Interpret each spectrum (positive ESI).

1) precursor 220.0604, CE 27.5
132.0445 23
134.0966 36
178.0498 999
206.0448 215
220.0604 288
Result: C11H10NO4+; most likely C11H9NO4 as [M+H]+. No structure assigned.
Peak formulas, by exact mass: 178.0498: C9H8NO3+ (C2H2O lost) | 206.0448: C10H8NO4+ (CH2 lost) | 220.0604: C11H10NO4+ (precursor)

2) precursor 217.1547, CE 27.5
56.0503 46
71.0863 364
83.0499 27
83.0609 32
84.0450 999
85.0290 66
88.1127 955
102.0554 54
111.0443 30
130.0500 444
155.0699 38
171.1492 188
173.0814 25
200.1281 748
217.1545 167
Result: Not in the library, but it fragments like Theanine (CCN=C(O)CCC(N)C(=O)O) offset by +42.0470 = +C3H6. Ion C10H21N2O3+, neutral C10H20N2O3. The scaffold is a hypothesis.
Peak formulas, by exact mass: 56.0503: C3H6N+ | 84.0450: C4H6NO+ | 85.0290: C4H5O2+ | 88.1127: C5H14N+ | 130.0500: C5H8NO3+ (C5H13N lost) | 171.1492: C9H19N2O+ (CH2O2 lost) | 200.1281: C10H18NO3+ (NH3 lost) | 217.1545: C10H21N2O3+ (precursor)

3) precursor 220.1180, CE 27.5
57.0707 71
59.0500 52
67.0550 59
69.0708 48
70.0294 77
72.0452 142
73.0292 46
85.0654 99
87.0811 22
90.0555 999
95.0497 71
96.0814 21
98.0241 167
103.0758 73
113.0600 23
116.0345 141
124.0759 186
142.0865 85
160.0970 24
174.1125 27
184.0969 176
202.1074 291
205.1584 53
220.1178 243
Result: Putatively pantothenic acid (C9H17NO5, [M+H]+): CC(C)(CO)C(O)C(=O)NCCC(=O)O.
Peak formulas, by exact mass: 57.0707: C4H9+ | 59.0500: C3H7O+ | 67.0550: C5H7+ | 69.0708: C5H9+ | 70.0294: C3H4NO+ | 72.0452: C3H6NO+ | 73.0292: C3H5O2+ | 85.0654: C5H9O+ | 87.0811: C5H11O+ | 90.0555: C3H8NO2+ | 95.0497: C6H7O+ | 96.0814: C6H10N+ | 98.0241: C4H4NO2+ | 103.0758: C5H11O2+ | 113.0600: C6H9O2+ | 116.0345: C4H6NO3+ | 124.0759: C7H10NO+ (C2H8O4 lost) | 142.0865: C7H12NO2+ (C2H6O3 lost) | 160.0970: C7H14NO3+ (C2H4O2 lost) | 174.1125: C8H16NO3+ (CH2O2 lost) | 184.0969: C9H14NO3+ (2 H2O lost) | 202.1074: C9H16NO4+ (H2O lost) | 220.1178: C9H18NO5+ (precursor)

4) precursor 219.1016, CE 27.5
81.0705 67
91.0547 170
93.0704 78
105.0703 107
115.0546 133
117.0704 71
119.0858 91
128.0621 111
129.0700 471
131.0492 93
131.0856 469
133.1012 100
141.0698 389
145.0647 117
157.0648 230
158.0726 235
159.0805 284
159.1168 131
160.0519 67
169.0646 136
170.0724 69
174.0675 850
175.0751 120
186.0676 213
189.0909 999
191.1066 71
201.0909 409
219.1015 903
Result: Ion formula C13H15O3+; adduct and structure open.
Peak formulas, by exact mass: 81.0705: C6H9+ | 91.0547: C7H7+ | 93.0704: C7H9+ | 105.0703: C8H9+ | 115.0546: C9H7+ | 117.0704: C9H9+ | 119.0858: C9H11+ | 128.0621: C10H8+• | 129.0700: C10H9+ (C3H6O3 lost) | 131.0492: C9H7O+ (C4H8O2 lost) | 131.0856: C10H11+ (C3H4O3 lost) | 133.1012: C10H13+ (C3H2O3 lost) | 141.0698: C11H9+ (C2H6O3 lost) | 145.0647: C10H9O+ (C3H6O2 lost) | 157.0648: C11H9O+ (C2H6O2 lost) | 158.0726: C11H10O+• | 159.0805: C11H11O+ (C2H4O2 lost) | 169.0646: C12H9O+ (CH6O2 lost) | 174.0675: C11H10O2+• | 175.0751: C11H11O2+ (C2H4O lost) | 186.0676: C12H10O2+• | 189.0909: C12H13O2+ (CH2O lost) | 191.1066: C12H15O2+ (CO lost) | 201.0909: C13H13O2+ (H2O lost) | 219.1015: C13H15O3+ (precursor)

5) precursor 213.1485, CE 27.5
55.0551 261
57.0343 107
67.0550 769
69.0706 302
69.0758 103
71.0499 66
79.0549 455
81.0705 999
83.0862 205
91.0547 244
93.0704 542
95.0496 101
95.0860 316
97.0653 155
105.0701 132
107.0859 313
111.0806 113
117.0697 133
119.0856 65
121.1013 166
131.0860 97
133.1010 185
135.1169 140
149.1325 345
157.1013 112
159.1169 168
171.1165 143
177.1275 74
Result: Ion formula C12H21O3+; adduct and structure open.
Chance of each structure for C12H22O4 [M+H-H2O]+: Dodecanedioic acid, O=C(O)CCCCCCCCCCC(=O)O, p=0.13 | something else, p=0.87
Peak formulas, by exact mass: 55.0551: C4H7+ | 57.0343: C3H5O+ | 67.0550: C5H7+ | 69.0706: C5H9+ | 71.0499: C4H7O+ | 79.0549: C6H7+ | 81.0705: C6H9+ | 83.0862: C6H11+ | 91.0547: C7H7+ | 93.0704: C7H9+ | 95.0496: C6H7O+ | 95.0860: C7H11+ | 97.0653: C6H9O+ | 105.0701: C8H9+ | 107.0859: C8H11+ | 111.0806: C7H11O+ | 117.0697: C9H9+ (C3H12O3 lost) | 119.0856: C9H11+ (C3H10O3 lost) | 121.1013: C9H13+ (C3H8O3 lost) | 131.0860: C10H11+ (C2H10O3 lost) | 133.1010: C10H13+ (C2H8O3 lost) | 135.1169: C10H15+ (C2H6O3 lost) | 149.1325: C11H17+ (CH2O2 + H2O lost) | 159.1169: C12H15+ (3 H2O lost) | 177.1275: C12H17O+ (2 H2O lost)

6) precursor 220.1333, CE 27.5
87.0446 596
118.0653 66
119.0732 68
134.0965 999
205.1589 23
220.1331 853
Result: Ion formula C13H18NO2+; adduct and structure open.
Peak formulas, by exact mass: 87.0446: C4H7O2+ | 118.0653: C8H8N+ | 134.0965: C9H12N+ (C4H6O2 lost) | 220.1331: C13H18NO2+ (precursor)

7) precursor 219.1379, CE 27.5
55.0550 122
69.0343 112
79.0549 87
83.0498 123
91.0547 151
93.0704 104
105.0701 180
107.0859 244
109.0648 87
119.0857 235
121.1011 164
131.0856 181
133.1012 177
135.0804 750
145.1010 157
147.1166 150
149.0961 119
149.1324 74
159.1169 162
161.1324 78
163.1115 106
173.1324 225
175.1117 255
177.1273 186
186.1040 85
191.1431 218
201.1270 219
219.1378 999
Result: Ion formula C14H19O2+; adduct and structure open.
Peak formulas, by exact mass: 55.0550: C4H7+ | 69.0343: C4H5O+ | 79.0549: C6H7+ | 83.0498: C5H7O+ | 91.0547: C7H7+ | 93.0704: C7H9+ | 105.0701: C8H9+ | 107.0859: C8H11+ | 109.0648: C7H9O+ | 119.0857: C9H11+ | 121.1011: C9H13+ (C5H6O2 lost) | 131.0856: C10H11+ (C4H8O2 lost) | 133.1012: C10H13+ (C4H6O2 lost) | 135.0804: C9H11O+ (C5H8O lost) | 145.1010: C11H13+ (C3H6O2 lost) | 147.1166: C11H15+ (C3H4O2 lost) | 149.0961: C10H13O+ (C4H6O lost) | 149.1324: C11H17+ (C3H2O2 lost) | 159.1169: C12H15+ (C2H4O2 lost) | 161.1324: C12H17+ (C2H2O2 lost) | 163.1115: C11H15O+ (C3H4O lost) | 173.1324: C13H17+ (CH2O2 lost) | 175.1117: C12H15O+ (C2H4O lost) | 177.1273: C12H17O+ (C2H2O lost) | 186.1040: C13H14O+• | 191.1431: C13H19O+ (CO lost) | 201.1270: C14H17O+ (H2O lost) | 219.1378: C14H19O2+ (precursor)

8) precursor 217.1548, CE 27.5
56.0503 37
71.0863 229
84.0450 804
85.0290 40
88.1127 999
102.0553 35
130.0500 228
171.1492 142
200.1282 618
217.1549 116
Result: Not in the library, but it fragments like Theanine (CCN=C(O)CCC(N)C(=O)O) offset by +42.0470 = +C3H6. Formula C10H20N2O3, [M+H]+. Treat the relationship as a lead only.
Peak formulas, by exact mass: 56.0503: C3H6N+ | 84.0450: C4H6NO+ | 85.0290: C4H5O2+ | 88.1127: C5H14N+ | 130.0500: C5H8NO3+ (C5H13N lost) | 171.1492: C9H19N2O+ (CH2O2 lost) | 200.1282: C10H18NO3+ (NH3 lost) | 217.1549: C10H21N2O3+ (precursor)

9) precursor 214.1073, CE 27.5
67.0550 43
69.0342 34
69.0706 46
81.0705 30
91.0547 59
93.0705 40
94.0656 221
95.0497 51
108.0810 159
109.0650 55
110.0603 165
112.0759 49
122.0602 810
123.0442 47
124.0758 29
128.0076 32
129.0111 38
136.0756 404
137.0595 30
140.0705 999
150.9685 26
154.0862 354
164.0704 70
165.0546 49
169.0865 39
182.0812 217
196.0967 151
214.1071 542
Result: C10H16NO4+; most likely C10H15NO4 as [M+H]+. No structure assigned.
Peak formulas, by exact mass: 67.0550: C5H7+ | 69.0706: C5H9+ | 91.0547: C7H7+ | 93.0705: C7H9+ | 94.0656: C6H8N+ | 95.0497: C6H7O+ | 108.0810: C7H10N+ | 109.0650: C7H9O+ | 110.0603: C6H8NO+ | 112.0759: C6H10NO+ | 122.0602: C7H8NO+ (C3H8O3 lost) | 123.0442: C7H7O2+ (C3H9NO2 lost) | 136.0756: C8H10NO+ (C2H6O3 lost) | 140.0705: C7H10NO2+ (C3H6O2 lost) | 154.0862: C8H12NO2+ (C2H4O2 lost) | 164.0704: C9H10NO2+ (CH6O2 lost) | 165.0546: C9H9O3+ (CH7NO lost) | 182.0812: C9H12NO3+ (CH4O lost) | 196.0967: C10H14NO3+ (H2O lost) | 214.1071: C10H16NO4+ (precursor)

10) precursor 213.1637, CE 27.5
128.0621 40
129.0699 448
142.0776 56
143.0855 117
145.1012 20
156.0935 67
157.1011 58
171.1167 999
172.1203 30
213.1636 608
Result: Ion formula C16H21+; adduct and structure open.
Peak formulas, by exact mass: 129.0699: C10H9+ (C6H12 lost) | 143.0855: C11H11+ (C5H10 lost) | 157.1011: C12H13+ (C4H8 lost) | 171.1167: C13H15+ (C3H6 lost) | 213.1636: C16H21+ (precursor)

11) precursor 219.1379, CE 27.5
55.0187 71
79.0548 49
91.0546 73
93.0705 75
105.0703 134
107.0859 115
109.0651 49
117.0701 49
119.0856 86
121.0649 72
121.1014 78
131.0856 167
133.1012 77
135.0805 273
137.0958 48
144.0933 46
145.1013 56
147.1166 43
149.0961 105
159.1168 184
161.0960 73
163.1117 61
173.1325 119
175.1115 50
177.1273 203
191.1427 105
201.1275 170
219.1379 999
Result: Ion formula C14H19O2+; adduct and structure open.
Peak formulas, by exact mass: 55.0187: C3H3O+ | 79.0548: C6H7+ | 91.0546: C7H7+ | 93.0705: C7H9+ | 105.0703: C8H9+ | 107.0859: C8H11+ | 109.0651: C7H9O+ | 117.0701: C9H9+ | 119.0856: C9H11+ | 121.0649: C8H9O+ (C6H10O lost) | 121.1014: C9H13+ (C5H6O2 lost) | 131.0856: C10H11+ (C4H8O2 lost) | 133.1012: C10H13+ (C4H6O2 lost) | 135.0805: C9H11O+ (C5H8O lost) | 137.0958: C9H13O+ (C5H6O lost) | 144.0933: C11H12+• | 145.1013: C11H13+ (C3H6O2 lost) | 147.1166: C11H15+ (C3H4O2 lost) | 149.0961: C10H13O+ (C4H6O lost) | 159.1168: C12H15+ (C2H4O2 lost) | 161.0960: C11H13O+ (C3H6O lost) | 163.1117: C11H15O+ (C3H4O lost) | 173.1325: C13H17+ (CH2O2 lost) | 175.1115: C12H15O+ (C2H4O lost) | 177.1273: C12H17O+ (C2H2O lost) | 191.1427: C13H19O+ (CO lost) | 201.1275: C14H17O+ (H2O lost) | 219.1379: C14H19O2+ (precursor)

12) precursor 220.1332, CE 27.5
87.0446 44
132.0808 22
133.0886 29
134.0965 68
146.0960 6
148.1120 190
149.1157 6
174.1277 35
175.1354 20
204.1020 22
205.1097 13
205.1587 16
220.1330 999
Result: Ion formula C13H18NO2+; adduct and structure open.
Chance of each structure for C13H17NO2 [M+H]+: Cc1c[n+](C(C)C(=O)[O-])cc2c1CCC2C, p=0.10 | something else, p=0.90
Peak formulas, by exact mass: 87.0446: C4H7O2+ | 132.0808: C9H10N+ (C4H8O2 lost) | 134.0965: C9H12N+ (C4H6O2 lost) | 148.1120: C10H14N+ (C3H4O2 lost) | 174.1277: C12H16N+ (CH2O2 lost) | 175.1354: C12H17N+• | 204.1020: C12H14NO2+ (CH4 lost) | 220.1330: C13H18NO2+ (precursor)

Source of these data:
Study organism: Leonurus japonicus
Instrument: Q Exactive
Project: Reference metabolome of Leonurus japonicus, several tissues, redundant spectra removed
